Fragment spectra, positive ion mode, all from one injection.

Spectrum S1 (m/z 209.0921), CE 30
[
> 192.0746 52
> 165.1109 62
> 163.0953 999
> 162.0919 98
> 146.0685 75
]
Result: Not annotated.

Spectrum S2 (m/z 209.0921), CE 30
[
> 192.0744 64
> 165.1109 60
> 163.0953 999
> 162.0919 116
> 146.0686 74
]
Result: Unassigned.

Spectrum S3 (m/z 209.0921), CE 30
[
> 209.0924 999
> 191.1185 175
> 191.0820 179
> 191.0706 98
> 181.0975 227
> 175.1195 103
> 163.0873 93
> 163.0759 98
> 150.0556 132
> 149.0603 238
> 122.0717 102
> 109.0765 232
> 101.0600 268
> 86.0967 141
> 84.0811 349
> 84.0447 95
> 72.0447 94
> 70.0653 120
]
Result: The ion is C10H13N2O3+.
Fragment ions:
  209.0924: precursor
  191.0820: C10H11N2O2+ (H2O lost)
  181.0975: C9H13N2O2+ (CO lost)
  163.0873: C9H11N2O+ (CH2O2 lost)
  150.0556: C8H8NO2+ (C2H5NO lost)
  149.0603: C9H9O2+ (CH4N2O lost)
  109.0765: C6H9N2+
  101.0600: C5H9O2+
  84.0811: C5H10N+
  84.0447: C4H6NO+
  72.0447: C3H6NO+
  70.0653: C4H8N+

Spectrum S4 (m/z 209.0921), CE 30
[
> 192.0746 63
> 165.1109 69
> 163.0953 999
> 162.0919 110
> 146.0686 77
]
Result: No confident match or formula.

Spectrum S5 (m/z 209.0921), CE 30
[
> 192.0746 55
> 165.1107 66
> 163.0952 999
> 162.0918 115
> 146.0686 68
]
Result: No confident match or formula.

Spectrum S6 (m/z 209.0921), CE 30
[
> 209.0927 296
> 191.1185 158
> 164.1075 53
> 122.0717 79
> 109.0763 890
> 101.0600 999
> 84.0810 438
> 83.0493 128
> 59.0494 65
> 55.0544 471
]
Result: C10H13N2O3+; most likely C10H12N2O3 as [M+H]+. No structure assigned.
Fragment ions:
  209.0927: precursor
  109.0763: C6H9N2+
  101.0600: C5H9O2+
  84.0810: C5H10N+
  83.0493: C5H7O+
  59.0494: C3H7O+
  55.0544: C4H7+

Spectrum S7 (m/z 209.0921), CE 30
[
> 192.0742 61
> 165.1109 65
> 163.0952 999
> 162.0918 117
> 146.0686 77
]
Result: Unknown.

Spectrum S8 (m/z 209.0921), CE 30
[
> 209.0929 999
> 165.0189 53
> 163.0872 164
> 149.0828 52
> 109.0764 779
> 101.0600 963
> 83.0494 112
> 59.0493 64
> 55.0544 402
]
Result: C10H13N2O3+; most likely C10H12N2O3 as [M+H]+. No structure assigned.
Fragment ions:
  209.0929: precursor
  163.0872: C9H11N2O+ (CH2O2 lost)
  109.0764: C6H9N2+
  101.0600: C5H9O2+
  83.0494: C5H7O+
  59.0493: C3H7O+
  55.0544: C4H7+

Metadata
Instrument: Thermo Orbitrap Exploris 480
Extract: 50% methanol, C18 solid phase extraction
Material: feces
Clinical group: ME/CFS patient
Run details: condition: MECFS; chromatography: Reversed phase; CORTECS UPLC T3 (50 x 2.1mm, 1.6um); sample source: Fecal sample
Project: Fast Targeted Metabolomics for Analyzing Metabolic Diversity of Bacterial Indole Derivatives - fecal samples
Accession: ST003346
